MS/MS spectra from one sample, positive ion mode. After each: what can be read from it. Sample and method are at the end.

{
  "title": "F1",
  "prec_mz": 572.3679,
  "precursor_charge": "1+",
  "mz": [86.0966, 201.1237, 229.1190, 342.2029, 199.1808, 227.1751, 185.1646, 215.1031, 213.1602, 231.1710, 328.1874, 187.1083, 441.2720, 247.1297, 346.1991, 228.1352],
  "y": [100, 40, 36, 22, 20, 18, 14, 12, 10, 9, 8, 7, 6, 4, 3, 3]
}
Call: Likely formula C27H49N5O8 ([M+H]+, ion C27H50N5O8+). It comes off at 3.0 min.
Fragment ions: 441.2720 = C21H37N4O6+; 342.2029 = C16H28N3O5+; 328.1874 = C15H26N3O5+; 247.1297 = C10H19N2O5+; 231.1710 = C11H23N2O3+; 229.1190 = C10H17N2O4+; 227.1751 = C12H23N2O2+; 215.1031 = C9H15N2O4+; 213.1602 = C11H21N2O2+; 201.1237 = C9H17N2O3+; 199.1808 = C11H23N2O+; 187.1083 = C8H15N2O3+; 185.1646 = C10H21N2O+; 86.0966 = C5H12N+

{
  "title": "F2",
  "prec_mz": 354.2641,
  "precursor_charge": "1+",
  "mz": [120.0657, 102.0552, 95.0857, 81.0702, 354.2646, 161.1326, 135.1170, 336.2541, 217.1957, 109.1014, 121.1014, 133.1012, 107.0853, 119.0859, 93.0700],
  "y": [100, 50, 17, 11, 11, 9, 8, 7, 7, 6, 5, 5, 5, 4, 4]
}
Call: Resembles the [M+H]+ spectrum of FA 18:2 amide of threonine (m/z 382.2952); the precursor differs by -C2H4. Formula C20H35NO4, [M+H]+. Reads as C2H4 fewer (chain two carbons shorter). Treat the relationship as a lead only. It comes off at 4.7 min.
Fragment ions: 354.2646 = C20H36NO4+ (precursor); 336.2541 = C20H34NO3+; 217.1957 = C16H25+; 161.1326 = C12H17+; 135.1170 = C10H15+; 133.1012 = C10H13+; 121.1014 = C9H13+; 120.0657 = C4H10NO3+; 119.0859 = C9H11+; 109.1014 = C8H13+; 107.0853 = C8H11+; 102.0552 = C4H8NO2+; 95.0857 = C7H11+; 93.0700 = C7H9+; 81.0702 = C6H9+

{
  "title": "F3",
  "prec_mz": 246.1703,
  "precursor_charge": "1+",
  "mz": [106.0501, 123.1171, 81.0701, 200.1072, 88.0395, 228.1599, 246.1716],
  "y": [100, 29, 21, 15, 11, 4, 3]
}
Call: Ion formula C12H24NO4+; adduct and structure open. Class: Carboxylic acids and derivatives. It comes off at 3.5 min.
Fragment ions: 246.1716 = C12H24NO4+ (precursor); 123.1171 = C9H15+; 106.0501 = C3H8NO3+; 88.0395 = C3H6NO2+; 81.0701 = C6H9+

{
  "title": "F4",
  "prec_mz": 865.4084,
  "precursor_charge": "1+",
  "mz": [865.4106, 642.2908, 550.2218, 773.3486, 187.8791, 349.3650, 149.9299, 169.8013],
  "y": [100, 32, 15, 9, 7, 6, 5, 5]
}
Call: No confident match or formula. It comes off at 4.5 min.

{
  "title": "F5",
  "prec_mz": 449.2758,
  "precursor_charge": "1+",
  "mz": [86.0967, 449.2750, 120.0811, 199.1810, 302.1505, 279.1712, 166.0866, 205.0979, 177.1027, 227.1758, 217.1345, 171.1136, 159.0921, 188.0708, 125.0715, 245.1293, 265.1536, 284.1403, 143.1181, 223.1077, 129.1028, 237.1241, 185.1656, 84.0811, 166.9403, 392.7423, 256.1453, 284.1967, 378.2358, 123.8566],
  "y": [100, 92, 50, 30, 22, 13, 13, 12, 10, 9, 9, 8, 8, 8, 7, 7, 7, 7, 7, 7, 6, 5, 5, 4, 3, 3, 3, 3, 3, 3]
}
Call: Likely formula C23H36N4O5 ([M+H]+, ion C23H37N4O5+). Class: Polypeptides. It comes off at 3.1 min.
Fragment ions: 449.2750 = C23H37N4O5+ (precursor); 302.1505 = C16H20N3O3+; 279.1712 = C15H23N2O3+; 265.1536 = C14H21N2O3+; 245.1293 = C14H17N2O2+; 237.1241 = C12H17N2O3+; 227.1758 = C12H23N2O2+; 223.1077 = C11H15N2O3+; 217.1345 = C13H17N2O+; 205.0979 = C11H13N2O2+; 199.1810 = C11H23N2O+; 188.0708 = C11H10NO2+; 185.1656 = C10H21N2O+; 177.1027 = C10H13N2O+; 171.1136 = C8H15N2O2+; 166.0866 = C9H12NO2+; 159.0921 = C10H11N2+; 143.1181 = C7H15N2O+; 129.1028 = C6H13N2O+; 125.0715 = C6H9N2O+; 120.0811 = C8H10N+; 86.0967 = C5H12N+; 84.0811 = C5H10N+

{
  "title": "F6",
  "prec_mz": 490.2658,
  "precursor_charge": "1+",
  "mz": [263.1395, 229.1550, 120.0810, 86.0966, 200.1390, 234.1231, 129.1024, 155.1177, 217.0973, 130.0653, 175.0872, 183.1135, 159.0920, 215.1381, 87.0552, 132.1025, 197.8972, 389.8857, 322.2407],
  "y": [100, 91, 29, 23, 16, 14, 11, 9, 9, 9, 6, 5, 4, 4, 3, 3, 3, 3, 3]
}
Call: Likely formula C24H35N5O6 ([M+H]+, ion C24H36N5O6+). It comes off at 2.8 min.
Fragment ions: 263.1395 = C14H19N2O3+; 234.1231 = C12H16N3O2+; 229.1550 = C11H21N2O3+; 217.0973 = C12H13N2O2+; 200.1390 = C9H18N3O2+; 183.1135 = C9H15N2O2+; 175.0872 = C10H11N2O+; 159.0920 = C10H11N2+; 155.1177 = C8H15N2O+; 130.0653 = C9H8N+; 129.1024 = C6H13N2O+; 120.0810 = C8H10N+; 86.0966 = C5H12N+

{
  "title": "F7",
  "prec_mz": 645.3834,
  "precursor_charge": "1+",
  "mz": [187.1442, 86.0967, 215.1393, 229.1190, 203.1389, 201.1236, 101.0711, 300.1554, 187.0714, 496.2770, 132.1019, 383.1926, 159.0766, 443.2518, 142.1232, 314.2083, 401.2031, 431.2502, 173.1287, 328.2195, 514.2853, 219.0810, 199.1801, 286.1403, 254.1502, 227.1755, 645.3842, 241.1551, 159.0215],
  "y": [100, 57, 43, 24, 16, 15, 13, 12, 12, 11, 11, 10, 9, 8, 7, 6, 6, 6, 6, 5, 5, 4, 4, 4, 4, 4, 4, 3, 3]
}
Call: Likely formula C29H52N6O10 ([M+H]+, ion C29H53N6O10+). It comes off at 3.0 min.
Fragment ions: 645.3842 = C29H53N6O10+ (precursor); 514.2853 = C23H40N5O8+; 496.2770 = C23H38N5O7+; 443.2518 = C20H35N4O7+; 431.2502 = C19H35N4O7+; 401.2031 = C17H29N4O7+; 328.2195 = C11H30N5O6+; 314.2083 = C15H28N3O4+; 300.1554 = C13H22N3O5+; 286.1403 = C12H20N3O5+; 219.0810 = C16H11O+; 215.1393 = C10H19N2O3+; 203.1389 = C9H19N2O3+; 201.1236 = C9H17N2O3+; 199.1801 = C11H23N2O+; 187.1442 = C9H19N2O2+; 187.0714 = C7H11N2O4+; 173.1287 = C8H17N2O2+; 159.0766 = C6H11N2O3+; 142.1232 = C8H16NO+; 132.1019 = C6H14NO2+; 101.0711 = C4H9N2O+; 86.0967 = C5H12N+

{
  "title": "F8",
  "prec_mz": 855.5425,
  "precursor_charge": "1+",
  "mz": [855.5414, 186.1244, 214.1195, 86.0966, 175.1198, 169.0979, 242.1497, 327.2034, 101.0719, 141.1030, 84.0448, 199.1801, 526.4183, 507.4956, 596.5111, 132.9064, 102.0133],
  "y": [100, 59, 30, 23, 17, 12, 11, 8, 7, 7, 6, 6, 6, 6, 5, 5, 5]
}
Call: Likely formula C38H70N12O10 ([M+H]+, ion C38H71N12O10+). It comes off at 3.5 min.
Fragment ions: 855.5414 = C38H71N12O10+ (precursor); 507.4956 = C22H59N12O+; 242.1497 = C11H20N3O3+; 214.1195 = C9H16N3O3+; 199.1801 = C11H23N2O+; 186.1244 = C8H16N3O2+; 175.1198 = C6H15N4O2+; 169.0979 = C8H13N2O2+; 141.1030 = C7H13N2O+; 101.0719 = C4H9N2O+; 86.0966 = C5H12N+; 84.0448 = C4H6NO+

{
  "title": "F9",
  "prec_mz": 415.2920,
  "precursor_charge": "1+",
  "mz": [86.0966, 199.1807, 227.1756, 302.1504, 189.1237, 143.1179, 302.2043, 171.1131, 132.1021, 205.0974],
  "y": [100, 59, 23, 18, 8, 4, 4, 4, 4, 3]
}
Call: Likely formula C20H38N4O5 ([M+H]+, ion C20H39N4O5+). Class: Polypeptides. It comes off at 2.8 min.
Fragment ions: 227.1756 = C12H23N2O2+; 199.1807 = C11H23N2O+; 189.1237 = C8H17N2O3+; 143.1179 = C7H15N2O+; 86.0966 = C5H12N+

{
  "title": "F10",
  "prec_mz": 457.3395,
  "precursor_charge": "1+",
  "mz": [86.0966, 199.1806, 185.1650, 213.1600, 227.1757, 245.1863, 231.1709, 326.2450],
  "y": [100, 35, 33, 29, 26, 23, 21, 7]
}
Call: Likely formula C23H44N4O5 ([M+H]+, ion C23H45N4O5+). It comes off at 3.0 min.
Fragment ions: 326.2450 = C17H32N3O3+; 245.1863 = C12H25N2O3+; 231.1709 = C11H23N2O3+; 227.1757 = C12H23N2O2+; 213.1600 = C11H21N2O2+; 199.1806 = C11H23N2O+; 185.1650 = C10H21N2O+; 86.0966 = C5H12N+

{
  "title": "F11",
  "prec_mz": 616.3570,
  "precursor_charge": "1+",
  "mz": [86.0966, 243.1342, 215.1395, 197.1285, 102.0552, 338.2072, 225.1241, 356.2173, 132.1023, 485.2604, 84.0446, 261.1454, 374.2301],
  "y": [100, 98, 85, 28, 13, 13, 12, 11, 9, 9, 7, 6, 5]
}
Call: Likely formula C28H49N5O10 ([M+H]+, ion C28H50N5O10+). It comes off at 3.0 min.
Fragment ions: 485.2604 = C22H37N4O8+; 374.2301 = C17H32N3O6+; 356.2173 = C17H30N3O5+; 338.2072 = C17H28N3O4+; 261.1454 = C11H21N2O5+; 243.1342 = C11H19N2O4+; 225.1241 = C11H17N2O3+; 215.1395 = C10H19N2O3+; 197.1285 = C10H17N2O2+; 132.1023 = C6H14NO2+; 102.0552 = C4H8NO2+; 86.0966 = C5H12N+; 84.0446 = C4H6NO+

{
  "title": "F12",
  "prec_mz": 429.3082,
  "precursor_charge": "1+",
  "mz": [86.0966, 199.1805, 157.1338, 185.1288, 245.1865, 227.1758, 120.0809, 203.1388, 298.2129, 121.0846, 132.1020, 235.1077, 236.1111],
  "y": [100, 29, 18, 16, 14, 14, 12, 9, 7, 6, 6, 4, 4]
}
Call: Likely formula C21H40N4O5 ([M+H]+, ion C21H41N4O5+). It comes off at 2.8 min.
Fragment ions: 298.2129 = C15H28N3O3+; 245.1865 = C12H25N2O3+; 235.1077 = C12H15N2O3+; 227.1758 = C12H23N2O2+; 203.1388 = C9H19N2O3+; 199.1805 = C11H23N2O+; 185.1288 = C9H17N2O2+; 157.1338 = C8H17N2O+; 132.1020 = C6H14NO2+; 120.0809 = C8H10N+; 86.0966 = C5H12N+

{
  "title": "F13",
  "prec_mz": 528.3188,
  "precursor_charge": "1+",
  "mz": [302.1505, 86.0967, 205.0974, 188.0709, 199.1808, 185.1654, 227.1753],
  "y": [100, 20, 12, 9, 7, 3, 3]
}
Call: Likely formula C28H41N5O5 ([M+H]+, ion C28H42N5O5+). It comes off at 3.1 min.
Fragment ions: 302.1505 = C16H20N3O3+; 205.0974 = C11H13N2O2+; 199.1808 = C11H23N2O+; 188.0709 = C11H10NO2+; 86.0967 = C5H12N+

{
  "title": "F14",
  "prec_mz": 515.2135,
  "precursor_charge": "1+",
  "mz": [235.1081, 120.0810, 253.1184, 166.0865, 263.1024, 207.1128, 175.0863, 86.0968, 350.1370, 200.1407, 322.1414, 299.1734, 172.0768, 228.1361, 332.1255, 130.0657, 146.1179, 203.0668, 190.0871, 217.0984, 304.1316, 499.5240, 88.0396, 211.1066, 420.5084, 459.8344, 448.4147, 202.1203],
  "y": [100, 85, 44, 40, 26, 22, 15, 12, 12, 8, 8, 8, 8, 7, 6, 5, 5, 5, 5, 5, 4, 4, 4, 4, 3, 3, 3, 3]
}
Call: Likely formula C25H30N4O8 ([M+H]+, ion C25H31N4O8+). It comes off at 2.8 min.
Fragment ions: 332.1255 = C16H18N3O5+; 263.1024 = C13H15N2O4+; 253.1184 = C12H17N2O4+; 235.1081 = C12H15N2O3+; 217.0984 = C12H13N2O2+; 207.1128 = C11H15N2O2+; 203.0668 = C7H11N2O5+; 190.0871 = C11H12NO2+; 175.0863 = C10H11N2O+; 172.0768 = C11H10NO+; 166.0865 = C9H12NO2+; 146.1179 = C7H16NO2+; 130.0657 = C9H8N+; 120.0810 = C8H10N+; 86.0968 = C5H12N+
Chance of each structure for C25H30N4O8 [M+H]+: NC(CC(=O)O)C(=O)NC(Cc1ccccc1)C(=O)NC(CO)C(=O)NC(Cc1ccccc1)C(=O)O (in silico) (17%); NC(Cc1ccccc1)C(=O)NC(CC(=O)O)C(=O)NC(CO)C(=O)NC(Cc1ccccc1)C(=O)O (in silico) (5%); none of these (78%)

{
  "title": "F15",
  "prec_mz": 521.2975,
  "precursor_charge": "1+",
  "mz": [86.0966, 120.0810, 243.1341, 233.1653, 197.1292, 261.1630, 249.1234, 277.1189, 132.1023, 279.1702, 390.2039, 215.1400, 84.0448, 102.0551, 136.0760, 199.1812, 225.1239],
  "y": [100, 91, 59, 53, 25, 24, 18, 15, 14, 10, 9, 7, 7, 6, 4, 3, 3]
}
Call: Likely formula C26H40N4O7 ([M+H]+, ion C26H41N4O7+). It comes off at 3.0 min.
Fragment ions: 390.2039 = C20H28N3O5+; 279.1702 = C15H23N2O3+; 277.1189 = C14H17N2O4+; 261.1630 = C20H21+; 249.1234 = C13H17N2O3+; 243.1341 = C11H19N2O4+; 233.1653 = C14H21N2O+; 215.1400 = C10H19N2O3+; 197.1292 = C10H17N2O2+; 132.1023 = C6H14NO2+; 120.0810 = C8H10N+; 102.0551 = C4H8NO2+; 86.0966 = C5H12N+; 84.0448 = C4H6NO+

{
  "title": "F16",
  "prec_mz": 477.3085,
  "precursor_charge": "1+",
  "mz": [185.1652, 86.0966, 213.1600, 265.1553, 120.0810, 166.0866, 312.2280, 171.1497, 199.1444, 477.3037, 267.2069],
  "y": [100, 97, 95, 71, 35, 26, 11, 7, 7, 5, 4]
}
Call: Likely formula C25H40N4O5 ([M+H]+, ion C25H41N4O5+). It comes off at 2.9 min.
Fragment ions: 477.3037 = C25H41N4O5+ (precursor); 312.2280 = C16H30N3O3+; 267.2069 = C15H27N2O2+; 265.1553 = C14H21N2O3+; 213.1600 = C11H21N2O2+; 199.1444 = C10H19N2O2+; 185.1652 = C10H21N2O+; 171.1497 = C9H19N2O+; 166.0866 = C9H12NO2+; 120.0810 = C8H10N+; 86.0966 = C5H12N+
Chance of each structure for C25H40N4O5 [M+H]+: CC(C)CC(N)C(=O)NC(C(=O)NC(C(=O)NC(Cc1ccccc1)C(=O)O)C(C)C)C(C)C (in silico) (11%); CCC(C)C(N)C(=O)NC(C(=O)NC(C(=O)NC(Cc1ccccc1)C(=O)O)C(C)C)C(C)C (in silico) (7%); none of these (82%)

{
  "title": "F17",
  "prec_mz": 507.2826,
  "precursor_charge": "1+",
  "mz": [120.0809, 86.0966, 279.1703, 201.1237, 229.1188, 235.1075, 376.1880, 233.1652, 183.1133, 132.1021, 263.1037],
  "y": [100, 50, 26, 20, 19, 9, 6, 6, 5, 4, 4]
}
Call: Likely formula C25H38N4O7 ([M+H]+, ion C25H39N4O7+). It comes off at 3.1 min.
Fragment ions: 376.1880 = C19H26N3O5+; 279.1703 = C15H23N2O3+; 235.1075 = C12H15N2O3+; 233.1652 = C14H21N2O+; 229.1188 = C10H17N2O4+; 201.1237 = C9H17N2O3+; 183.1133 = C9H15N2O2+; 120.0809 = C8H10N+; 86.0966 = C5H12N+

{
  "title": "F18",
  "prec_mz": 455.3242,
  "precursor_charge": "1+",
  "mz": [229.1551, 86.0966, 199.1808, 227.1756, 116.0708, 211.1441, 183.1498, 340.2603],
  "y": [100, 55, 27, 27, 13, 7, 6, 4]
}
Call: Likely formula C23H42N4O5 ([M+H]+, ion C23H43N4O5+). It comes off at 2.9 min.
Fragment ions: 340.2603 = C18H34N3O3+; 229.1551 = C11H21N2O3+; 227.1756 = C12H23N2O2+; 211.1441 = C11H19N2O2+; 199.1808 = C11H23N2O+; 183.1498 = C10H19N2O+; 116.0708 = C5H10NO2+; 86.0966 = C5H12N+

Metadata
Sample origin: Bacillus subtilis
Mass spectrometer: Q Exactive
Study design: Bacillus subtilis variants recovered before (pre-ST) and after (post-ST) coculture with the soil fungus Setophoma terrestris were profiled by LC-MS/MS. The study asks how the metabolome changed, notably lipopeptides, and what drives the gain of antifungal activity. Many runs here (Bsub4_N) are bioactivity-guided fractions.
Data set: Bacillus-Fungus interaction IV
